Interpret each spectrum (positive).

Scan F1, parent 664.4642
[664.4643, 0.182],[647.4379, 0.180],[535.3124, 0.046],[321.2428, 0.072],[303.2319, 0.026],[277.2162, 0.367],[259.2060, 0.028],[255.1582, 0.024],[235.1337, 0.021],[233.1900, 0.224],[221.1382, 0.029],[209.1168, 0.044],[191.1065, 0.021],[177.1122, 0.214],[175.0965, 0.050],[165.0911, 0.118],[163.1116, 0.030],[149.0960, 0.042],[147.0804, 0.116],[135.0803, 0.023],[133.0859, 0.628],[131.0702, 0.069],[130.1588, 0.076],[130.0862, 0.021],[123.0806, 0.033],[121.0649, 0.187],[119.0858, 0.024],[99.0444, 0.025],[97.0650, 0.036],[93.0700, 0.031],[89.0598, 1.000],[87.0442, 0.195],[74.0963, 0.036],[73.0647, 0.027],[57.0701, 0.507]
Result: The ion is C34H66NO11+. RT = 364 s

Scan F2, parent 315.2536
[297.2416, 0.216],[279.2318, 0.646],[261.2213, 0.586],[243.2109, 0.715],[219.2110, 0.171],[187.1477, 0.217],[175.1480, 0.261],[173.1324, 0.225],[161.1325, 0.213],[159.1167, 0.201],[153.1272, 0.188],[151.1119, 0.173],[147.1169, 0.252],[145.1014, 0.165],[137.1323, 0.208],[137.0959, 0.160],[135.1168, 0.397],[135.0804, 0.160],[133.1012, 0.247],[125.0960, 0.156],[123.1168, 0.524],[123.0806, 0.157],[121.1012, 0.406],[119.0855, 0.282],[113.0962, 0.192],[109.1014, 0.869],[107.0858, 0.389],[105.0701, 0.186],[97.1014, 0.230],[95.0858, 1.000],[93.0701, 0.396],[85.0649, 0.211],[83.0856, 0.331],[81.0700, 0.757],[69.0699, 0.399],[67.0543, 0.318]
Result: Ion C18H35O4+, likely [M+H]+ of C18H34O4; structure open. RT = 364 s.
Chance of each structure for C18H34O4 [M+H]+: 18-hydroxy-(9,10)-epoxy-octadecanoate, O=C(O)CCCCCCCC1OC1CCCCCCCCO: 0.11; not listed: 0.89

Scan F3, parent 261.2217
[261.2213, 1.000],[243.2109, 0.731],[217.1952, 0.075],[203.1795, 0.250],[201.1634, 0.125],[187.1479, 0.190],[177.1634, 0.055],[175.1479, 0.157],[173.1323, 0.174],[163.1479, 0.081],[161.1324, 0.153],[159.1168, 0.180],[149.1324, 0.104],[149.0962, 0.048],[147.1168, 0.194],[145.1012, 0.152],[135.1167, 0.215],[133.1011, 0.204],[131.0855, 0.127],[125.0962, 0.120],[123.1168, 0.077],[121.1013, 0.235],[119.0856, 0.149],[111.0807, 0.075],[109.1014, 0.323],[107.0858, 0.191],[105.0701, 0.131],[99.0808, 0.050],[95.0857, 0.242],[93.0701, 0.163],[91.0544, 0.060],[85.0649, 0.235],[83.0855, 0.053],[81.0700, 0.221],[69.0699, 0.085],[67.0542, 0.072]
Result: The ion is C18H29O+. May be an in-source fragment of F2. RT = 364 s

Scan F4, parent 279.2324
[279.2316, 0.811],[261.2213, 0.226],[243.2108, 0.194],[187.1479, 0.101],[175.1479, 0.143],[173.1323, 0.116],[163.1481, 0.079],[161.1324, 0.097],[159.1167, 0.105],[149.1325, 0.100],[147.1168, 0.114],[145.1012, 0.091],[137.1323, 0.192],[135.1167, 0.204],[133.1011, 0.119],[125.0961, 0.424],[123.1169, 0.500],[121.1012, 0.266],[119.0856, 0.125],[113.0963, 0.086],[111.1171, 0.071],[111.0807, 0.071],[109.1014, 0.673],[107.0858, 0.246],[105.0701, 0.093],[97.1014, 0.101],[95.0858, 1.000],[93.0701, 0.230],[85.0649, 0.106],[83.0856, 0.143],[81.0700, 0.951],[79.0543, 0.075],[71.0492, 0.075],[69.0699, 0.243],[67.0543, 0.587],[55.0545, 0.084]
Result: The ion is C18H31O2+. RT = 365 s

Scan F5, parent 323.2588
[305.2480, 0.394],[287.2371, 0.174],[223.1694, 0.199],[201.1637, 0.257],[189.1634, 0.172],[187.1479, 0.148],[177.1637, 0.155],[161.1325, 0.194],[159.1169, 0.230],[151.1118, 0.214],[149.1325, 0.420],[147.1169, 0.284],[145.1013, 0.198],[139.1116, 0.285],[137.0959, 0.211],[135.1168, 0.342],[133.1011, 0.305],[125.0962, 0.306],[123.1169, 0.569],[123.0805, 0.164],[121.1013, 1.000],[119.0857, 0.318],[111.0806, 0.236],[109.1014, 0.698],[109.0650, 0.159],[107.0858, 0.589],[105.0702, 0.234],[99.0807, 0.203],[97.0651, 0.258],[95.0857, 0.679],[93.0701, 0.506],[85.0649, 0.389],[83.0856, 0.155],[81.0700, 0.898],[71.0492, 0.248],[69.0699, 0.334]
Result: Peaks explained: 123.1169 C9H15+, 121.1013 C9H13+, 109.1014 C8H13+, 107.0858 C8H11+, 95.0857 C7H11+, 81.0700 C6H9+. The ion is C20H35O3+. RT = 365 s

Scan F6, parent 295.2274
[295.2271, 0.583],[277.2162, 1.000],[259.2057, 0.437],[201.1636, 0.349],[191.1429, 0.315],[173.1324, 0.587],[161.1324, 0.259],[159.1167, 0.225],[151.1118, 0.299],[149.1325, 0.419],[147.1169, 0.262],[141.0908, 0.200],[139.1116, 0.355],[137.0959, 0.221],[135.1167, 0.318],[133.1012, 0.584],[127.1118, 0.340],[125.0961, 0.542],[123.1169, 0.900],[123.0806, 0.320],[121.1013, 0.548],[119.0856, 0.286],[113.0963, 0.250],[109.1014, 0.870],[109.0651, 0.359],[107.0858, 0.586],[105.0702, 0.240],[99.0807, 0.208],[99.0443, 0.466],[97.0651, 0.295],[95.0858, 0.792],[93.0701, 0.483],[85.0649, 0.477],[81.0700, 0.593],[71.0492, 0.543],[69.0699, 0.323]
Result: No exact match. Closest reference: 1-methyl-4-(6-methylhept-5-en-2-yl)-2,3-dioxabicyclo[2.2.2]oct-5-ene, CC(C)=CCCC(C)C12C=CC(C)(CC1)OO2 ([M+H]+ 237.1849), shifted by +58.0419 (+C3H6O). Formula C18H30O3, [M+H]+. Treat the relationship as a lead only. RT = 366 s

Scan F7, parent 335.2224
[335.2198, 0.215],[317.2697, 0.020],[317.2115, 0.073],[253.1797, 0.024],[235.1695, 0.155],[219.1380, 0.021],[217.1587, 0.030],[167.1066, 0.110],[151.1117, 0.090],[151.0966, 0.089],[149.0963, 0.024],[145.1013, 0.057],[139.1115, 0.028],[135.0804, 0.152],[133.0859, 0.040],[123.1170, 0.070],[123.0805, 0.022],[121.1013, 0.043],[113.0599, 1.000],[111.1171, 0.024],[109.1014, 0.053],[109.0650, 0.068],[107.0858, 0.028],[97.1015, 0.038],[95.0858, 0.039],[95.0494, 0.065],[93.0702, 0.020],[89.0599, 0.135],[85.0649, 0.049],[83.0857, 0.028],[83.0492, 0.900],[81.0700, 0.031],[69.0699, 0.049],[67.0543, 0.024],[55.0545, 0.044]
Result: Fragment formulas: 235.1695 C15H23O2+, 113.0599 C6H9O2+, 83.0492 C5H7O+. The ion is C20H31O4+. RT = 366 s

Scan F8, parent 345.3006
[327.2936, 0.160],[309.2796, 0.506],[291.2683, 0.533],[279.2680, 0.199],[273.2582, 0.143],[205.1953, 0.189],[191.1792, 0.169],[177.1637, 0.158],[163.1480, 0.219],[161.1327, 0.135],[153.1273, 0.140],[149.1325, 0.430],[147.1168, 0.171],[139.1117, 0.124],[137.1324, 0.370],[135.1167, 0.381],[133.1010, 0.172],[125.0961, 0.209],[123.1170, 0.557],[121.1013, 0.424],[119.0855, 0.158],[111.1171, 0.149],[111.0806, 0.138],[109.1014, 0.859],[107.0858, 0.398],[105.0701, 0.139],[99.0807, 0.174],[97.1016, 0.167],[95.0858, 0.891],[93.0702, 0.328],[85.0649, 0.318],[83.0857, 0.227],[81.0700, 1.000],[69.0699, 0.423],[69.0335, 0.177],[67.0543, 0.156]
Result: Ion C20H41O4+, likely [M+H]+ of C20H40O4; structure open. RT = 367 s

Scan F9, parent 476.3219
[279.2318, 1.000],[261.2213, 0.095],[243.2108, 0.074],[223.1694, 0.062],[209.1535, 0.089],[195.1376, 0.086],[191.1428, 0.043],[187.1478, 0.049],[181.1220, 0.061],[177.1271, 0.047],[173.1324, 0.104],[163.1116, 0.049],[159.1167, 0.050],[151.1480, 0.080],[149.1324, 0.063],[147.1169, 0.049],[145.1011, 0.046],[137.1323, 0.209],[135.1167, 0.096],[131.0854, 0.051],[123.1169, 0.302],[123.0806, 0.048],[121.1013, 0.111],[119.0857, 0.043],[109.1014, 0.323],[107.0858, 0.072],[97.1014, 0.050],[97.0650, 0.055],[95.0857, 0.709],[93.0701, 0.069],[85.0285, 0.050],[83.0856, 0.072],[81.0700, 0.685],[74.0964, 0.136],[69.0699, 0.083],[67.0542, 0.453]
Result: Ion C24H46NO8+, likely [M+NH4]+ of C24H42O8; structure open. RT = 367 s

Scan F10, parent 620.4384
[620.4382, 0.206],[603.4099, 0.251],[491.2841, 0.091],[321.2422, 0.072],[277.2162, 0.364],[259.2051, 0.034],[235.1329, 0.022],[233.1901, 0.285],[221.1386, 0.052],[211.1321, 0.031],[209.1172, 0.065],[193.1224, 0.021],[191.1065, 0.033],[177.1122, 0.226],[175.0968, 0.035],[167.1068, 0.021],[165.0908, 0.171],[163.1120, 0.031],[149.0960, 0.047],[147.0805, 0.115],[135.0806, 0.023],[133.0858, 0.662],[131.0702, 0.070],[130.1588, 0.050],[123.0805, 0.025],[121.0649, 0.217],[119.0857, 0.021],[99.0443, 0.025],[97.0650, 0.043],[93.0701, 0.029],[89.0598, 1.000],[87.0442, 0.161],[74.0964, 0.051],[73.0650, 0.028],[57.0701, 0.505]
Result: The ion is C32H62NO10+. RT = 367 s

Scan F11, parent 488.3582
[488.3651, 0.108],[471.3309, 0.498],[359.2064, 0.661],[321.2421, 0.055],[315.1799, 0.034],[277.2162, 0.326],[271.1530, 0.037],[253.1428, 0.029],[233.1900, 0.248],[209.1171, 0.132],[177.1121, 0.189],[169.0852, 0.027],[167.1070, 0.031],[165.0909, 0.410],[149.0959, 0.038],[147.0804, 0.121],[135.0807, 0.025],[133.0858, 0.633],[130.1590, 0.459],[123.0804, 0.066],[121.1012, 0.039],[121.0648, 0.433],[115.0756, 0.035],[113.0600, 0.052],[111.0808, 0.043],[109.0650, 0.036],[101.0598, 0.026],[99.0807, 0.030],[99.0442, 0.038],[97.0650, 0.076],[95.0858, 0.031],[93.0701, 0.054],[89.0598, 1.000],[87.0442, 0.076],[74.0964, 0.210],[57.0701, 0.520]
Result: Peaks explained: 359.2064 C18H31O7+, 57.0701 C4H9+. The ion is C26H50NO7+. Class: Benzene and substituted derivatives. RT = 368 s

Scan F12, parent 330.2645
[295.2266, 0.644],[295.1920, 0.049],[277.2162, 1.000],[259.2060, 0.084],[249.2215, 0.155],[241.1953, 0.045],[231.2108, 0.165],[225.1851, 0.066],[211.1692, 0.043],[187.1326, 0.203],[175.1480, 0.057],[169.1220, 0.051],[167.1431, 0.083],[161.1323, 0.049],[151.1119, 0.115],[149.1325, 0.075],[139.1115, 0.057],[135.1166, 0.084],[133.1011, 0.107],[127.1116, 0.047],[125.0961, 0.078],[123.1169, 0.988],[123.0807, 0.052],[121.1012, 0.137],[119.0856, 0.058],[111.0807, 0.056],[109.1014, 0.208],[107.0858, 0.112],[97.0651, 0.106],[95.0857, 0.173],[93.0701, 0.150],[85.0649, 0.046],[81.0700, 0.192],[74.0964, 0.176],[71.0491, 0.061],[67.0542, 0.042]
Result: Peaks explained: 295.2266 C18H31O3+, 277.2162 C18H29O2+, 123.1169 C9H15+, 109.1014 C8H13+. The ion is C18H36NO4+. RT = 368 s

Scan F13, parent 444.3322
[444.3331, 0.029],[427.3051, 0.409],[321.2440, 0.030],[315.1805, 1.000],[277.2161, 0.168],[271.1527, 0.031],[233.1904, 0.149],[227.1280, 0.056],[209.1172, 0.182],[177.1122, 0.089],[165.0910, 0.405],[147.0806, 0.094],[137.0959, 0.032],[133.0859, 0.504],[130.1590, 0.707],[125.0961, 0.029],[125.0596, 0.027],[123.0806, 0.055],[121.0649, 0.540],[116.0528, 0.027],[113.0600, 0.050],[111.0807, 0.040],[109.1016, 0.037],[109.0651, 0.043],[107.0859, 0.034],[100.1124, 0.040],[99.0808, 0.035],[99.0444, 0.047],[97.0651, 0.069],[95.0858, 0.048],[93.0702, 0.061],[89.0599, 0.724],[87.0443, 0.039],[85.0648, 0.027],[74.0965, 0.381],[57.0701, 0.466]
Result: The ion is C24H46NO6+. RT = 369 s

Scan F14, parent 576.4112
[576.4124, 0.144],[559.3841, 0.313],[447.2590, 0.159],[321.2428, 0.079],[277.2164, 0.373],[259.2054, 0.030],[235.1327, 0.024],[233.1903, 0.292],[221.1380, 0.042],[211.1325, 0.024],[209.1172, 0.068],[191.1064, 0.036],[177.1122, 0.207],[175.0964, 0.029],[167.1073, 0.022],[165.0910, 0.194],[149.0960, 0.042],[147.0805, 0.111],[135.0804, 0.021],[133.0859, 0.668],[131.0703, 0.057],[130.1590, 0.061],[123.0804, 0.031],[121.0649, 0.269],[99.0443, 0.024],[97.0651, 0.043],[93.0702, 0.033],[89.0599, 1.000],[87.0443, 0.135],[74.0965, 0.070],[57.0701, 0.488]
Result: Main product ions: 133.0859 C6H13O3+, 89.0599 C4H9O2+. The ion is C30H58NO9+. RT = 370 s

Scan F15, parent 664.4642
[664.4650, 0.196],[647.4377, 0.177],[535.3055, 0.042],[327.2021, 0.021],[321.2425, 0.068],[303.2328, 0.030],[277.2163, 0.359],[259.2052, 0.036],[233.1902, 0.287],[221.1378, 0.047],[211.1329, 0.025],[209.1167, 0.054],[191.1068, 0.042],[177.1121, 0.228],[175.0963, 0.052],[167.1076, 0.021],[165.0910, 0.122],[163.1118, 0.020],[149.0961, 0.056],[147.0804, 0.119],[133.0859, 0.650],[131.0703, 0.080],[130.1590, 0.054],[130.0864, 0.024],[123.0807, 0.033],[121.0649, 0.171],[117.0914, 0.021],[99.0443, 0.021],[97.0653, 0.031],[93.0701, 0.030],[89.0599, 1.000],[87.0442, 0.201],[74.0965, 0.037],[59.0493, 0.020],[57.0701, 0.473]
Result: The ion is C34H66NO11+. RT = 370 s

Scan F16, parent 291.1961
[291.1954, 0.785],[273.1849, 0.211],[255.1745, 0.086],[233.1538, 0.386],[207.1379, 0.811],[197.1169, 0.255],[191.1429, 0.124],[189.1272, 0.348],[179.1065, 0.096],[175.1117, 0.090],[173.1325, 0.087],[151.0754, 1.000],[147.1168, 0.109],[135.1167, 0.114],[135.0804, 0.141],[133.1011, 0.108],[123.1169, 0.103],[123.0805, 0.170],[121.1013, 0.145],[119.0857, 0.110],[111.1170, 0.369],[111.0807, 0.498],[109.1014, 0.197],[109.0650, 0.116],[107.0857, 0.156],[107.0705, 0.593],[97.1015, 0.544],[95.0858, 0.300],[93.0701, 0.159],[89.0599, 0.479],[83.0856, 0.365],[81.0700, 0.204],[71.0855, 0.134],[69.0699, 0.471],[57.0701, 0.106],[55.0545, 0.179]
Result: Fragment formulas: 207.1379 C13H19O2+, 151.0754 C9H11O2+, 107.0705 C4H11O3+. The ion is C18H27O3+. RT = 370 s

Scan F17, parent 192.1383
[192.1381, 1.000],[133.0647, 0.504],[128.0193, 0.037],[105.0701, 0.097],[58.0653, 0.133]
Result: Assigned ions: 133.0647 C9H9O+, 105.0701 C8H9+, 58.0653 C3H8N+. The ion is C12H18NO+. RT = 370 s.
Chance of each structure for C12H18NO [M]+: (4-acetylphenyl)methyl-trimethylazanium, CC(=O)c1ccc(C[N+](C)(C)C)cc1: 0.30; not listed: 0.70

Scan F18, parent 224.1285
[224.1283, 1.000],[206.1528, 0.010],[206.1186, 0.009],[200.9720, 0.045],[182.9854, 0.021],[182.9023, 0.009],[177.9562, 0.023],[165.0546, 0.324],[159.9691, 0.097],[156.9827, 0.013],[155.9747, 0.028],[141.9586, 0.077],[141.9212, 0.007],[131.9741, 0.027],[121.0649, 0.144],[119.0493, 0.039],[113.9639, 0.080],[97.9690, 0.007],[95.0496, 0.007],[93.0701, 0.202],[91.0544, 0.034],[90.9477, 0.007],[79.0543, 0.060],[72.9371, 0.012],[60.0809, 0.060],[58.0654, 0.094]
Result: Fragments: 165.0546 C9H9O3+, 121.0649 C8H9O+, 93.0701 C7H9+, 79.0543 C6H7+, 60.0809 C3H10N+, 58.0654 C3H8N+. The ion is C12H18NO3+. RT = 370 s

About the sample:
Source given for the study: Cyanobacteria
Instrument: Q Exactive
Preparation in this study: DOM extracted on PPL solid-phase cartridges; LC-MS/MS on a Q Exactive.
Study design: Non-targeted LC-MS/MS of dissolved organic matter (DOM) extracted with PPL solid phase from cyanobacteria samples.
Extract: PPL solid phase extraction
Material: dissolved organic matter PPL extract
Data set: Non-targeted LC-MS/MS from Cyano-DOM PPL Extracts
